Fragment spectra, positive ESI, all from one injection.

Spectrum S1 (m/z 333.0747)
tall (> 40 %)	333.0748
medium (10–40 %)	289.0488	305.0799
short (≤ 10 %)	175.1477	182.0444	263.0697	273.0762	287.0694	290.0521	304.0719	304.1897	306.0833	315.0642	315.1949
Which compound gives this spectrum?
The ion is C20H13O5+. It comes off at 5.4 min.
Peak formulas, by exact mass: 333.0748: C20H13O5+ precursor | 315.0642: C20H11O4+ | 305.0799: C19H13O4+ | 287.0694: C19H11O3+ | 263.0697: C17H11O3+
Ranked candidates for C20H12O5 [M+H]+: 1,4,9-trihydroxy-1,2-dihydroperylene-3,10-dione, O=c1ccc2c3c(c4ccc(O)c5c(=O)ccc2c45)C(O)CC(O)=c13: 16% | not listed: 84%

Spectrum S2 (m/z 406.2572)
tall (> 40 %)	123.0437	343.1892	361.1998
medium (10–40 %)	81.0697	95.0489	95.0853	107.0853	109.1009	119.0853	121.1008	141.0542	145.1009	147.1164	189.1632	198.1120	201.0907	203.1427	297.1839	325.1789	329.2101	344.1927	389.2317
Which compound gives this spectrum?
The ion is C23H36NO5+. Class: Prenol lipids. It comes off at 5.3 min.
Peak formulas, by exact mass: 389.2317: C23H33O5+ | 361.1998: C21H29O5+ | 343.1892: C21H27O4+ | 329.2101: C21H29O3+ | 325.1789: C21H25O3+ | 297.1839: C20H25O2+ | 203.1427: C14H19O+ | 201.0907: C13H13O2+ | 198.1120: C10H16NO3+ | 189.1632: C14H21+ | 147.1164: C11H15+ | 145.1009: C11H13+ | 141.0542: C7H9O3+ | 123.0437: C7H7O2+ | 119.0853: C9H11+ | 109.1009: C8H13+ | 107.0853: C8H11+ | 95.0853: C7H11+ | 95.0489: C6H7O+ | 81.0697: C6H9+

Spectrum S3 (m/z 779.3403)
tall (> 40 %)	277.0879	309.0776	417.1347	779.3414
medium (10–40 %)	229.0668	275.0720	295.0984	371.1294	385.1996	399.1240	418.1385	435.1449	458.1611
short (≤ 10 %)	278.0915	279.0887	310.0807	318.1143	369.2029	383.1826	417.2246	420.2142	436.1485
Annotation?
No confident match or formula. It comes off at 5.4 min.

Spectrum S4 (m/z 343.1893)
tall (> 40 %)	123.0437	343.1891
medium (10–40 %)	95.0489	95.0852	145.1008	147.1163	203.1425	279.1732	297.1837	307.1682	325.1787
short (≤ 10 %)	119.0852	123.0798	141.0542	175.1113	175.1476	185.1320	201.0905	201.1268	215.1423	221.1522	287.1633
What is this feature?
The ion is C21H27O4+. Class: Prenol lipids. It comes off at 5.3 min.
Peak formulas, by exact mass: 343.1891: C21H27O4+ precursor | 325.1787: C21H25O3+ | 307.1682: C21H23O2+ | 297.1837: C20H25O2+ | 287.1633: C18H23O3+ | 279.1732: C20H23O+ | 221.1522: C14H21O2+ | 215.1423: C15H19O+ | 203.1425: C14H19O+ | 201.1268: C14H17O+ | 201.0905: C13H13O2+ | 185.1320: C14H17+ | 175.1476: C13H19+ | 175.1113: C12H15O+ | 147.1163: C11H15+ | 145.1008: C11H13+ | 141.0542: C7H9O3+ | 123.0798: C8H11O+ | 123.0437: C7H7O2+ | 119.0852: C9H11+ | 95.0852: C7H11+ | 95.0489: C6H7O+

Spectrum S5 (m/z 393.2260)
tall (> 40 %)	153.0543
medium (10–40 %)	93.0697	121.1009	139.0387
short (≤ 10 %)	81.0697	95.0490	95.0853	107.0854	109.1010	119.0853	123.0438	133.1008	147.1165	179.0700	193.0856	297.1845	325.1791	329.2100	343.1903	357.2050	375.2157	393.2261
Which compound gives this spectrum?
The ion is C22H33O6+. It comes off at 5.4 min.
Peak formulas, by exact mass: 393.2261: C22H33O6+ precursor | 375.2157: C22H31O5+ | 357.2050: C22H29O4+ | 343.1903: C21H27O4+ | 329.2100: C21H29O3+ | 325.1791: C21H25O3+ | 297.1845: C20H25O2+ | 193.0856: C11H13O3+ | 179.0700: C10H11O3+ | 153.0543: C8H9O3+ | 147.1165: C11H15+ | 139.0387: C7H7O3+ | 133.1008: C10H13+ | 123.0438: C7H7O2+ | 119.0853: C9H11+ | 109.1010: C8H13+ | 107.0854: C8H11+ | 95.0853: C7H11+ | 95.0490: C6H7O+ | 93.0697: C7H9+ | 81.0697: C6H9+

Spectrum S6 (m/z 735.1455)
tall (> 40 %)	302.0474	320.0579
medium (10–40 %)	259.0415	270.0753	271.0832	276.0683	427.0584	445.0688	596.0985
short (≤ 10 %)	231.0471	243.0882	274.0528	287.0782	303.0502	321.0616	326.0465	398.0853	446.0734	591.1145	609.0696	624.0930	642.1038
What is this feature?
Unassigned. It comes off at 5.3 min.

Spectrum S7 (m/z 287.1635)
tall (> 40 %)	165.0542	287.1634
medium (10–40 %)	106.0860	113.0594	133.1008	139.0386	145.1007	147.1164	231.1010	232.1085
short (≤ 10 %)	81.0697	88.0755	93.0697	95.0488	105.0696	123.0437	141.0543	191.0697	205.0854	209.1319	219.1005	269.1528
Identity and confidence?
The ion is C18H23O3+. It comes off at 5.3 min.
Peak formulas, by exact mass: 287.1634: C18H23O3+ precursor | 269.1528: C18H21O2+ | 232.1085: C14H16O3+• | 231.1010: C14H15O3+ | 219.1005: C13H15O3+ | 209.1319: C16H17+ | 205.0854: C12H13O3+ | 191.0697: C11H11O3+ | 165.0542: C9H9O3+ | 147.1164: C11H15+ | 145.1007: C11H13+ | 141.0543: C7H9O3+ | 139.0386: C7H7O3+ | 133.1008: C10H13+ | 123.0437: C7H7O2+ | 113.0594: C6H9O2+ | 105.0696: C8H9+ | 95.0488: C6H7O+ | 93.0697: C7H9+ | 81.0697: C6H9+

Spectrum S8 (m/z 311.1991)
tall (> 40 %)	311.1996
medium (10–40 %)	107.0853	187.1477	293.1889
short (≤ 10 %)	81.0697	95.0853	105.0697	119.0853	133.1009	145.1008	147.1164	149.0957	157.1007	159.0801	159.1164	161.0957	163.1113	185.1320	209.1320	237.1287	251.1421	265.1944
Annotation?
The ion is C21H27O2+. It comes off at 5.4 min.
Peak formulas, by exact mass: 311.1996: C21H27O2+ precursor | 293.1889: C21H25O+ | 265.1944: C20H25+ | 251.1421: C18H19O+ | 209.1320: C16H17+ | 187.1477: C14H19+ | 185.1320: C14H17+ | 163.1113: C11H15O+ | 161.0957: C11H13O+ | 159.1164: C12H15+ | 159.0801: C11H11O+ | 157.1007: C12H13+ | 149.0957: C10H13O+ | 147.1164: C11H15+ | 145.1008: C11H13+ | 133.1009: C10H13+ | 119.0853: C9H11+ | 107.0853: C8H11+ | 105.0697: C8H9+ | 95.0853: C7H11+ | 81.0697: C6H9+

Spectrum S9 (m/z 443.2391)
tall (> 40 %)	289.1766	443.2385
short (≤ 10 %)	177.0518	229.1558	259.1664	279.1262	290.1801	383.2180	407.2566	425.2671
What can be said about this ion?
C24H36NaO6+; most likely C24H36O6 as [M+Na]+. No structure assigned. It comes off at 5.4 min.
Peak formulas, by exact mass: 443.2385: C24H36NaO6+ precursor | 383.2180: C22H32NaO4+ | 289.1766: C16H26NaO3+ | 259.1664: C15H24NaO2+ | 229.1558: C14H22NaO+ | 177.0518: C8H10NaO3+

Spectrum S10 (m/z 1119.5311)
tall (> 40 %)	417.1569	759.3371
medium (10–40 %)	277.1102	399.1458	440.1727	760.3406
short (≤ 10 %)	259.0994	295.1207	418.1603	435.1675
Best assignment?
No confident match or formula. It comes off at 5.3 min.

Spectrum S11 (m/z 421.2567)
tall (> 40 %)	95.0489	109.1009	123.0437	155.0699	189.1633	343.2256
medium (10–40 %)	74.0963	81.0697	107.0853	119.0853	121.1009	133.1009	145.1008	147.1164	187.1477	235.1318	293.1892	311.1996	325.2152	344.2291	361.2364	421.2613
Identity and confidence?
Best ion formula, uncertain: C24H37O6+. It comes off at 5.4 min.
Peak formulas, by exact mass: 421.2613: C24H37O6+ precursor | 361.2364: C22H33O4+ | 343.2256: C22H31O3+ | 325.2152: C22H29O2+ | 311.1996: C21H27O2+ | 293.1892: C21H25O+ | 235.1318: C14H19O3+ | 189.1633: C14H21+ | 187.1477: C14H19+ | 155.0699: C8H11O3+ | 147.1164: C11H15+ | 145.1008: C11H13+ | 133.1009: C10H13+ | 123.0437: C7H7O2+ | 119.0853: C9H11+ | 109.1009: C8H13+ | 107.0853: C8H11+ | 95.0489: C6H7O+ | 81.0697: C6H9+

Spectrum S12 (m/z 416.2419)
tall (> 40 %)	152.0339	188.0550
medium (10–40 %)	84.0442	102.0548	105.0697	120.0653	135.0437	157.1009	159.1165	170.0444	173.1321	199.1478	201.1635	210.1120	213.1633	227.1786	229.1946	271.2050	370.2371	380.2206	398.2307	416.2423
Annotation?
C24H34NO5+; most likely C24H33NO5 as [M+H]+. No structure assigned. It comes off at 5.4 min.
Peak formulas, by exact mass: 416.2423: C24H34NO5+ precursor | 398.2307: C24H32NO4+ | 380.2206: C24H30NO3+ | 370.2371: C23H32NO3+ | 271.2050: C19H27O+ | 229.1946: C17H25+ | 227.1786: C17H23+ | 213.1633: C16H21+ | 210.1120: C11H16NO3+ | 201.1635: C15H21+ | 199.1478: C15H19+ | 188.0550: C7H10NO5+ | 173.1321: C13H17+ | 170.0444: C7H8NO4+ | 159.1165: C12H15+ | 157.1009: C12H13+ | 152.0339: C7H6NO3+ | 135.0437: C8H7O2+ | 120.0653: C4H10NO3+ | 105.0697: C8H9+ | 102.0548: C4H8NO2+ | 84.0442: C4H6NO+

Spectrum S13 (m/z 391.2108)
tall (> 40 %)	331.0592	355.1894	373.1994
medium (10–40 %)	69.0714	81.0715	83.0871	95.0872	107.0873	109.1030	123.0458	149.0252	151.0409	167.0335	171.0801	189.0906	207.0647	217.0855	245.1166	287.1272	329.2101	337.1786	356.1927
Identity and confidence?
The ion is C22H31O6+. It comes off at 5.4 min.
Peak formulas, by exact mass: 373.1994: C22H29O5+ | 355.1894: C22H27O4+ | 337.1786: C22H25O3+ | 329.2101: C21H29O3+ | 287.1272: C17H19O4+ | 245.1166: C15H17O3+ | 217.0855: C13H13O3+ | 207.0647: C11H11O4+ | 189.0906: C12H13O2+ | 171.0801: C12H11O+ | 167.0335: C8H7O4+

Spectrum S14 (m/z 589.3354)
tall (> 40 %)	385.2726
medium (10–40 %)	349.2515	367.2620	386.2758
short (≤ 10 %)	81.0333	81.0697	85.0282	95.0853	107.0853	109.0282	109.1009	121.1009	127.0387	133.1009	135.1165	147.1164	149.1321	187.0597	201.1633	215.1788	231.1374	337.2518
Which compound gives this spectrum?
C33H49O9+; most likely C33H48O9 as [M+H]+. No structure assigned. It comes off at 5.3 min.
Peak formulas, by exact mass: 385.2726: C25H37O3+ | 367.2620: C25H35O2+ | 349.2515: C25H33O+ | 337.2518: C24H33O+ | 231.1374: C15H19O2+ | 215.1788: C16H23+ | 201.1633: C15H21+ | 187.0597: C8H11O5+ | 149.1321: C11H17+ | 147.1164: C11H15+ | 135.1165: C10H15+ | 133.1009: C10H13+ | 127.0387: C6H7O3+ | 109.1009: C8H13+ | 109.0282: C6H5O2+ | 107.0853: C8H11+ | 95.0853: C7H11+ | 85.0282: C4H5O2+ | 81.0697: C6H9+ | 81.0333: C5H5O+

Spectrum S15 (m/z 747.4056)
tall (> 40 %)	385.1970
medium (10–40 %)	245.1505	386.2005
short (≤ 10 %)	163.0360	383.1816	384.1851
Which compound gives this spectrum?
The ion is C42H60NaO10+. Class: Naphthopyrans. It comes off at 5.4 min.
Peak formulas, by exact mass: 385.1970: C21H30NaO5+ | 383.1816: C21H28NaO5+ | 245.1505: C14H22NaO2+ | 163.0360: C7H8NaO3+

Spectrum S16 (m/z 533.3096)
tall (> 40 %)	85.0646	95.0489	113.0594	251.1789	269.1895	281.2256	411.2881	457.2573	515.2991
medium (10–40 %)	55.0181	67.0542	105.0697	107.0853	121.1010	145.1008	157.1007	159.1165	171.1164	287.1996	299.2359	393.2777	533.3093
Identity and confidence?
The ion is C30H45O8+. It comes off at 5.3 min.
Peak formulas, by exact mass: 533.3093: C30H45O8+ precursor | 515.2991: C30H43O7+ | 457.2573: C27H37O6+ | 411.2881: C27H39O3+ | 393.2777: C27H37O2+ | 299.2359: C21H31O+ | 287.1996: C19H27O2+ | 281.2256: C21H29+ | 269.1895: C19H25O+ | 251.1789: C19H23+ | 171.1164: C13H15+ | 159.1165: C12H15+ | 157.1007: C12H13+ | 145.1008: C11H13+ | 113.0594: C6H9O2+ | 107.0853: C8H11+ | 105.0697: C8H9+ | 95.0489: C6H7O+ | 85.0646: C5H9O+ | 67.0542: C5H7+ | 55.0181: C3H3O+

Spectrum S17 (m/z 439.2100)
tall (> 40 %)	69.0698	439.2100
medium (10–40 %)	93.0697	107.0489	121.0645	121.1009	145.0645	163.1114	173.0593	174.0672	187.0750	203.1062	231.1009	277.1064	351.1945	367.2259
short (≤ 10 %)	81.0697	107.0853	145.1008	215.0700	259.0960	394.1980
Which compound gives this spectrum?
The ion is C26H31O6+. It comes off at 5.4 min.
Peak formulas, by exact mass: 439.2100: C26H31O6+ precursor | 367.2259: C24H31O3+ | 351.1945: C23H27O3+ | 277.1064: C15H17O5+ | 259.0960: C15H15O4+ | 231.1009: C14H15O3+ | 215.0700: C13H11O3+ | 203.1062: C13H15O2+ | 187.0750: C12H11O2+ | 174.0672: C11H10O2+• | 173.0593: C11H9O2+ | 163.1114: C11H15O+ | 145.1008: C11H13+ | 145.0645: C10H9O+ | 121.0645: C8H9O+ | 107.0853: C8H11+ | 107.0489: C7H7O+ | 93.0697: C7H9+ | 81.0697: C6H9+ | 69.0698: C5H9+

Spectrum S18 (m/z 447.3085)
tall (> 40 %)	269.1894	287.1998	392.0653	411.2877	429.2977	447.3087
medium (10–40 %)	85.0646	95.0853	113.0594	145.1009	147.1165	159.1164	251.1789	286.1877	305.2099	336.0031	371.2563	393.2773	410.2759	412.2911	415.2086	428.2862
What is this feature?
The ion is C27H43O5+. It comes off at 5.5 min.
Peak formulas, by exact mass: 447.3087: C27H43O5+ precursor | 429.2977: C27H41O4+ | 411.2877: C27H39O3+ | 393.2773: C27H37O2+ | 371.2563: C24H35O3+ | 305.2099: C19H29O3+ | 287.1998: C19H27O2+ | 269.1894: C19H25O+ | 159.1164: C12H15+ | 147.1165: C11H15+ | 145.1009: C11H13+ | 113.0594: C6H9O2+ | 95.0853: C7H11+ | 85.0646: C5H9O+

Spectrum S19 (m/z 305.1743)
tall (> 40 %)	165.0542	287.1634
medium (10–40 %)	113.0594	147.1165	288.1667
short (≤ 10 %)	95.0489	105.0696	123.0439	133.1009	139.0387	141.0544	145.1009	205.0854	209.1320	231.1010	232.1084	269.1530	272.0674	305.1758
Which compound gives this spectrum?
The ion is C18H25O4+. It comes off at 5.3 min.
Peak formulas, by exact mass: 305.1758: C18H25O4+ precursor | 287.1634: C18H23O3+ | 269.1530: C18H21O2+ | 231.1010: C14H15O3+ | 209.1320: C16H17+ | 205.0854: C12H13O3+ | 165.0542: C9H9O3+ | 147.1165: C11H15+ | 145.1009: C11H13+ | 141.0544: C7H9O3+ | 139.0387: C7H7O3+ | 133.1009: C10H13+ | 123.0439: C7H7O2+ | 113.0594: C6H9O2+ | 105.0696: C8H9+ | 95.0489: C6H7O+

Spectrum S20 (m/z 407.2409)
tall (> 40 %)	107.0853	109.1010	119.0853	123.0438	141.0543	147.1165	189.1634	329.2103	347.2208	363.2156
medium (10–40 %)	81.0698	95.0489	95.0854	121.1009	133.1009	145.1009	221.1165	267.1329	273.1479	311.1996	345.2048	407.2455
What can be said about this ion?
C23H35O6+; most likely C23H34O6 as [M+H]+. No structure assigned. It comes off at 5.4 min.
Peak formulas, by exact mass: 407.2455: C23H35O6+ precursor | 363.2156: C21H31O5+ | 347.2208: C21H31O4+ | 345.2048: C21H29O4+ | 329.2103: C21H29O3+ | 311.1996: C21H27O2+ | 273.1479: C17H21O3+ | 221.1165: C13H17O3+ | 189.1634: C14H21+ | 147.1165: C11H15+ | 145.1009: C11H13+ | 141.0543: C7H9O3+ | 133.1009: C10H13+ | 123.0438: C7H7O2+ | 119.0853: C9H11+ | 109.1010: C8H13+ | 107.0853: C8H11+ | 95.0854: C7H11+ | 95.0489: C6H7O+ | 81.0698: C6H9+

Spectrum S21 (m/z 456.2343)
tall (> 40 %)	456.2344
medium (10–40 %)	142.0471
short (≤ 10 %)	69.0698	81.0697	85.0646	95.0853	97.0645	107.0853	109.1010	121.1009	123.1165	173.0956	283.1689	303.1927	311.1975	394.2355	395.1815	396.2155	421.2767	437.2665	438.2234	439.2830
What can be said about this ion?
C24H35NNaO6+; most likely C24H35NO6 as [M+Na]+. No structure assigned. It comes off at 5.3 min.
Peak formulas, by exact mass: 456.2344: C24H35NNaO6+ precursor | 438.2234: C24H33NNaO5+ | 396.2155: C24H30NO4+ | 395.1815: C22H28NaO5+ | 394.2355: C23H33NNaO3+ | 311.1975: C19H28NaO2+ | 303.1927: C17H28NaO3+ | 283.1689: C19H23O2+ | 173.0956: C12H13O+ | 142.0471: C4H9NNaO3+ | 123.1165: C9H15+ | 109.1010: C8H13+ | 107.0853: C8H11+ | 97.0645: C6H9O+ | 95.0853: C7H11+ | 85.0646: C5H9O+ | 81.0697: C6H9+ | 69.0698: C5H9+

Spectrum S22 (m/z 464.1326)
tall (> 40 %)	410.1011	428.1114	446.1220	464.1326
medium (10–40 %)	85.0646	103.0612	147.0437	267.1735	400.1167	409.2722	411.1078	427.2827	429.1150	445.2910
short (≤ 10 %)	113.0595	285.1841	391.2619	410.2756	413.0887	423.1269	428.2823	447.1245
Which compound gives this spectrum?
C25H22NO8+; most likely C25H21NO8 as [M+H]+. No structure assigned. It comes off at 5.3 min.
Peak formulas, by exact mass: 464.1326: C25H22NO8+ precursor | 446.1220: C25H20NO7+ | 428.1114: C25H18NO6+ | 411.1078: C22H19O8+ | 410.1011: C25H16NO5+ | 400.1167: C24H18NO5+ | 147.0437: C9H7O2+ | 113.0595: C6H9O2+ | 85.0646: C5H9O+
Ranked candidates for C25H21NO8 [M+H]+: Cc1cc2cc3c(c(O)c2c(=O)[nH]1)-c1c(c(O)c2oc4c(c(=O)c2c1O)C(O)CCC4O)CC3 (in silico): 5% | COc1c2c(c(O)c3c(=O)c4c(oc13)C(O)CCC4O)-c1c(cc3cc[nH]c(=O)c3c1O)CC2 (in silico): 5% | not listed: 90%

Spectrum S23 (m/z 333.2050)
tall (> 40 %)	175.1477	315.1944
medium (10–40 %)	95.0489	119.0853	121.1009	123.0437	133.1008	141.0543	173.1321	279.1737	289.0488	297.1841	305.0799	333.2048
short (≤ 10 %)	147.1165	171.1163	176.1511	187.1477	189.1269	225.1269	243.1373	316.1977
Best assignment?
The ion is C20H29O4+. It comes off at 5.3 min.
Peak formulas, by exact mass: 333.2048: C20H29O4+ precursor | 315.1944: C20H27O3+ | 297.1841: C20H25O2+ | 279.1737: C20H23O+ | 243.1373: C16H19O2+ | 189.1269: C13H17O+ | 187.1477: C14H19+ | 175.1477: C13H19+ | 173.1321: C13H17+ | 171.1163: C13H15+ | 147.1165: C11H15+ | 141.0543: C7H9O3+ | 133.1008: C10H13+ | 123.0437: C7H7O2+ | 119.0853: C9H11+ | 95.0489: C6H7O+

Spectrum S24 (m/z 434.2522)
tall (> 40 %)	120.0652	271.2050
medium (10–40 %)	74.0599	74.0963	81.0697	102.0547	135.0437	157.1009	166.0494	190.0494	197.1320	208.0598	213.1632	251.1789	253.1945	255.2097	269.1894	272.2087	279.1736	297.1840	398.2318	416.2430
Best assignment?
C24H36NO6+; most likely C24H35NO6 as [M+H]+. No structure assigned. It comes off at 5.3 min.
Peak formulas, by exact mass: 416.2430: C24H34NO5+ | 398.2318: C24H32NO4+ | 297.1840: C20H25O2+ | 271.2050: C19H27O+ | 269.1894: C19H25O+ | 255.2097: C19H27+ | 253.1945: C19H25+ | 251.1789: C19H23+ | 213.1632: C16H21+ | 208.0598: C10H10NO4+ | 197.1320: C15H17+ | 190.0494: C10H8NO3+ | 166.0494: C8H8NO3+ | 157.1009: C12H13+ | 135.0437: C8H7O2+ | 120.0652: C4H10NO3+ | 102.0547: C4H8NO2+ | 81.0697: C6H9+ | 74.0963: C4H12N+ | 74.0599: C3H8NO+

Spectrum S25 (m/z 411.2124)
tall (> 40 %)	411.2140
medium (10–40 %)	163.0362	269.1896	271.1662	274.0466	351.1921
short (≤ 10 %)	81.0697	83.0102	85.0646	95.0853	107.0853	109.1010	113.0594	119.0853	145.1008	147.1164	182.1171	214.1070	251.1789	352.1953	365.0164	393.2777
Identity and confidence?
C23H32NaO5+; most likely C23H32O5 as [M+Na]+. No structure assigned. It comes off at 5.5 min.
Peak formulas, by exact mass: 411.2140: C23H32NaO5+ precursor | 351.1921: C21H28NaO3+ | 271.1662: C16H24NaO2+ | 269.1896: C19H25O+ | 251.1789: C19H23+ | 163.0362: C7H8NaO3+ | 147.1164: C11H15+ | 145.1008: C11H13+ | 119.0853: C9H11+ | 113.0594: C6H9O2+ | 109.1010: C8H13+ | 107.0853: C8H11+ | 95.0853: C7H11+ | 85.0646: C5H9O+ | 83.0102: C2H4NaO2+ | 81.0697: C6H9+

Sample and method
Sample origin: Alternaria
Instrument: Q Exactive
Study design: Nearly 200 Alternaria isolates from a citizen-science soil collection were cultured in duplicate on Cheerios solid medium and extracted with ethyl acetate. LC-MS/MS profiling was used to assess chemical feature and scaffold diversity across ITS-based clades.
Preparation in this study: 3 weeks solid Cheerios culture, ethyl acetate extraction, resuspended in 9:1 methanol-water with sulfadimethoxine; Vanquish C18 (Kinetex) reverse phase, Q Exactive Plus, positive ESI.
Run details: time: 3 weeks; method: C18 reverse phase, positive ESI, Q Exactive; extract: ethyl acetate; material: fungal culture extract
Data set: Chemical and Genetic Fungal Diversity
Tags: LCMS, ALTERNARIA
Repository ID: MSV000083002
